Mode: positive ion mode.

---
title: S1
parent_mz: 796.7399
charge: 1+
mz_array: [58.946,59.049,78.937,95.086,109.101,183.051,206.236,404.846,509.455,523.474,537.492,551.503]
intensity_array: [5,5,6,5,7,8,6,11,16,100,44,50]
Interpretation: Fragment formulas: 551.503 C35H67O4+, 523.474 C33H63O4+, 509.455 C32H61O4+, 109.101 C8H13+. [M+NH4]+ of TG 46:0, C49H94O6 (rule-based lipid annotation). Only the total of carbons and double bonds is known.

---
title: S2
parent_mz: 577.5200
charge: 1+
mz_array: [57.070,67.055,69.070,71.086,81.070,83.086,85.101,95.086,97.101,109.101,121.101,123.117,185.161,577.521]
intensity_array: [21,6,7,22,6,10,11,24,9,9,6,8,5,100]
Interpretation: Fragments: 95.086 C7H11+, 85.101 C6H13+, 71.086 C5H11+, 57.070 C4H9+. The ion is C37H69O4+. Likely class: Glycerolipids. Confidence 1.00.

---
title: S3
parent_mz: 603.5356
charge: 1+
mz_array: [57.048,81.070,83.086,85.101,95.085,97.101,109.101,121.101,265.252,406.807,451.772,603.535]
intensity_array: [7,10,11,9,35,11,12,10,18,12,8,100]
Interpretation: Fragments: 265.252 C18H33O+, 109.101 C8H13+, 95.085 C7H11+, 83.086 C6H11+. C39H71O4+; most likely C39H72O5 as [M+H-H2O]+. No structure assigned. Likely class: Glycerolipids. Confidence 0.92.

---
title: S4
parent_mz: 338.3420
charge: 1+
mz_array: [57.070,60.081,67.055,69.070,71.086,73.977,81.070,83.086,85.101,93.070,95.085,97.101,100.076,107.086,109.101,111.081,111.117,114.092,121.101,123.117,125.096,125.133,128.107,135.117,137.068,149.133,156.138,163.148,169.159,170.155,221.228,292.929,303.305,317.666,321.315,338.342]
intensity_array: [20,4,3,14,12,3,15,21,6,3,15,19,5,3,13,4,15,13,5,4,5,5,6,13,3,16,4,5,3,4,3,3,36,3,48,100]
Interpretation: Main product ions: 321.315 C22H41O+, 303.305 C22H39+, 83.086 C6H11+. C22H44NO+; most likely C22H43NO as [M+H]+. No structure assigned. Likely class: Fatty Acyls. Confidence 0.97.

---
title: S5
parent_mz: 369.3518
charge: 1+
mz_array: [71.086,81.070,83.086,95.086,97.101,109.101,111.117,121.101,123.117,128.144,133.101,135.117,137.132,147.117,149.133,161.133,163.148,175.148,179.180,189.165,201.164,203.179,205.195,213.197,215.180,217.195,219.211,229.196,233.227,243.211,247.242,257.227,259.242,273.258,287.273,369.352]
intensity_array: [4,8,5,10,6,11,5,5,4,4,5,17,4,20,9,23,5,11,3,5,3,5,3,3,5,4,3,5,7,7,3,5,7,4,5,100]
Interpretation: Main product ions: 175.148 C13H19+, 161.133 C12H17+, 147.117 C11H15+, 135.117 C10H15+, 109.101 C8H13+, 95.086 C7H11+. The ion is C27H45+. Likely class: Steroids and steroid derivatives. Confidence 1.00.

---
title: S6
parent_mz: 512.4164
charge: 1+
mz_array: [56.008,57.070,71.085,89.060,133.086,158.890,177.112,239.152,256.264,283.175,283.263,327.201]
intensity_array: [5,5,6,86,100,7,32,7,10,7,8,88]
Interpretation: Main product ions: 327.201 C14H31O8+, 133.086 C6H13O3+. C26H58NO8+; most likely C26H54O8 as [M+NH4]+. No structure assigned. Likely class: Organooxygen compounds. Confidence 0.95.
Possible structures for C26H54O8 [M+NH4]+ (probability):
Dodecylheptaglycol, CCCCCCCCCCCCOCCOCCOCCOCCOCCOCCOCCO: 0.30
CCCCCCCCCCC(C)OCCOCCOCCOCCOCCOCCOCCO (in silico): 0.05
other: 0.65

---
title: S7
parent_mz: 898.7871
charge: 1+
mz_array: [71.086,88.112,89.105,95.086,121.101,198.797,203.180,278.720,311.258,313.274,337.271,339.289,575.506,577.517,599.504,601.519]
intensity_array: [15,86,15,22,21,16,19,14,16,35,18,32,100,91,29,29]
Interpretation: Assigned ions: 601.519 C39H69O4+, 599.504 C39H67O4+, 575.506 C37H67O4+, 339.289 C21H39O3+, 313.274 C19H37O3+, 95.086 C7H11+. The ion is C57H104NO6+. Likely class: Glycerolipids. Confidence 1.00.

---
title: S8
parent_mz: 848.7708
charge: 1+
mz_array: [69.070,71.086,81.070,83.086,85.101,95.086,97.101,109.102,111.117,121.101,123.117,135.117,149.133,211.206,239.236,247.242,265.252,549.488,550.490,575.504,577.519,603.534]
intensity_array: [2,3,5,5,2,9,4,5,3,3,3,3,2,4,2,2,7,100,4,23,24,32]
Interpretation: Main product ions: 603.534 C39H71O4+, 577.519 C37H69O4+, 575.504 C37H67O4+, 549.488 C35H65O4+, 265.252 C18H33O+, 95.086 C7H11+. triacylglycerol; TG 50:2; C53H98O6; [M+NH4]+. Sum composition; the individual chains are not resolved.

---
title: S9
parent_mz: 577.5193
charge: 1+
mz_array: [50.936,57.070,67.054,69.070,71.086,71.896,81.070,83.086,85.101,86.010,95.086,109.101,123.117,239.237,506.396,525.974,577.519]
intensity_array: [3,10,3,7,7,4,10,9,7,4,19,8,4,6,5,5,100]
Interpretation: Peaks explained: 109.101 C8H13+, 95.086 C7H11+, 83.086 C6H11+, 81.070 C6H9+, 69.070 C5H9+, 57.070 C4H9+. The ion is C37H69O4+. Likely class: Glycerolipids. Confidence 1.00.

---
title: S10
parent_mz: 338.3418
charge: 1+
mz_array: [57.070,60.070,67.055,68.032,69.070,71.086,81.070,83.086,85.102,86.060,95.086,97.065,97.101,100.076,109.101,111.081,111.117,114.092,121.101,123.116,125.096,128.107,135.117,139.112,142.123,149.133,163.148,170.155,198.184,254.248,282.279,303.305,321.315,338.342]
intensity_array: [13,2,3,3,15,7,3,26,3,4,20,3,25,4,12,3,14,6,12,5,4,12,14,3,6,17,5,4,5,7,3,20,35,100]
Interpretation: Assigned ions: 321.315 C22H41O+, 303.305 C22H39+, 97.101 C7H13+, 83.086 C6H11+. C22H43NO, seen as [M+H]+: FA 22:1 amide. Compound class: fatty acid amide. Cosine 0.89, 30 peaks.

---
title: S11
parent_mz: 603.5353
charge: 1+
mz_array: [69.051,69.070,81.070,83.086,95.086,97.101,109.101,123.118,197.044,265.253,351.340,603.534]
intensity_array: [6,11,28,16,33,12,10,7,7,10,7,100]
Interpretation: Peaks explained: 95.086 C7H11+, 83.086 C6H11+, 81.070 C6H9+. Ion formula probably C39H71O4+.

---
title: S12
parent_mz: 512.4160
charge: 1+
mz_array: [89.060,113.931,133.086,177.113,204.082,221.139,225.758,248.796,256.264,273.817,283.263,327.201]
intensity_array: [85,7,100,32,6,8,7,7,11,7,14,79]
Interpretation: Main product ions: 327.201 C14H31O8+, 256.264 C16H34NO+, 221.139 C10H21O5+, 177.113 C8H17O4+, 133.086 C6H13O3+, 89.060 C4H9O2+. C26H58NO8+; most likely C26H54O8 as [M+NH4]+. No structure assigned. Likely class: Organooxygen compounds. Confidence 0.94.
Possible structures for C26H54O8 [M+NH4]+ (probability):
Dodecylheptaglycol, CCCCCCCCCCCCOCCOCCOCCOCCOCCOCCOCCO: 0.30
CCCCCCCCCCC(C)OCCOCCOCCOCCOCCOCCOCCO (in silico): 0.05
other: 0.65

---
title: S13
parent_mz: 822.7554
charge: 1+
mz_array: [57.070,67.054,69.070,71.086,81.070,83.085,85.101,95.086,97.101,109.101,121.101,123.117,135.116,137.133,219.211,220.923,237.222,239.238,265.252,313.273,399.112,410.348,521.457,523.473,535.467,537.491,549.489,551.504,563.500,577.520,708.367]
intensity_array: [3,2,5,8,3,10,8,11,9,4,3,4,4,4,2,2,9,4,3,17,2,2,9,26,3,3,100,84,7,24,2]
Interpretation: Fragment formulas: 577.520 C37H69O4+, 551.504 C35H67O4+, 549.489 C35H65O4+, 523.473 C33H63O4+. Level 3: TG 48:1 | C51H96O6 | [M+NH4]+. Only the total of carbons and double bonds is known.

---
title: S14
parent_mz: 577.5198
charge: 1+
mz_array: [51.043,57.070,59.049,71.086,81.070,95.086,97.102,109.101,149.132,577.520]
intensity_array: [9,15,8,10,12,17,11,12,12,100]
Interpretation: Fragment formulas: 149.132 C11H17+, 109.101 C8H13+, 97.102 C7H13+, 95.086 C7H11+, 81.070 C6H9+, 57.070 C4H9+. The ion is C37H69O4+. Confidence 0.96.

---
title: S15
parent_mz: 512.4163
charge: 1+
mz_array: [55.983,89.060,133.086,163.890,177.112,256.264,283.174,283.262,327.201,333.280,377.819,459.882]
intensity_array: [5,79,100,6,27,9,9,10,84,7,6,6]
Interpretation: Fragments: 327.201 C14H31O8+, 133.086 C6H13O3+. C26H58NO8+; most likely C26H54O8 as [M+NH4]+. No structure assigned. Likely class: Organooxygen compounds. Confidence 0.94.
Possible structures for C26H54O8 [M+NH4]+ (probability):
Dodecylheptaglycol, CCCCCCCCCCCCOCCOCCOCCOCCOCCOCCOCCO: 0.30
CCCCCCCCCCC(C)OCCOCCOCCOCCOCCOCCOCCO (in silico): 0.05
other: 0.65

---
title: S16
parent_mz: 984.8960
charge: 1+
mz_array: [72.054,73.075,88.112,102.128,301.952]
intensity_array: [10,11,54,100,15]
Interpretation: The ion is C63H118NO6+. Confidence 0.96.

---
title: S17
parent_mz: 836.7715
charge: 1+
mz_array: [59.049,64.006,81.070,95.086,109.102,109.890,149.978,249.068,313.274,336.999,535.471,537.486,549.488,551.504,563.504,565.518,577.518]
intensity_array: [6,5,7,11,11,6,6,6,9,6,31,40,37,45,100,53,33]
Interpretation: Assigned ions: 565.518 C36H69O4+, 563.504 C36H67O4+, 551.504 C35H67O4+. triacylglycerol; TG 49:1; C52H98O6; [M+NH4]+. Only the total of carbons and double bonds is known.

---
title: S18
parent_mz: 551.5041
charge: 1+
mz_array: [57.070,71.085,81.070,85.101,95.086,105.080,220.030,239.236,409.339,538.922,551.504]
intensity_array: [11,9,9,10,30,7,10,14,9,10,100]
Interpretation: Main product ions: 239.236 C16H31O+, 95.086 C7H11+. Ion formula probably C35H67O4+.

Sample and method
Organism or sample type: Homo sapiens
Acquired on: Thermo Q Exactive Orbitrap
Run details: material: LNCaP AI cells; strain: LNCaP AI; method: positive polarity, reversed-phase C18; extract: butanol-methanol (1:1); chromatography: Reversed phase; Acquity CSH C18 (100 x 2.1mm, 1.7um)
Title: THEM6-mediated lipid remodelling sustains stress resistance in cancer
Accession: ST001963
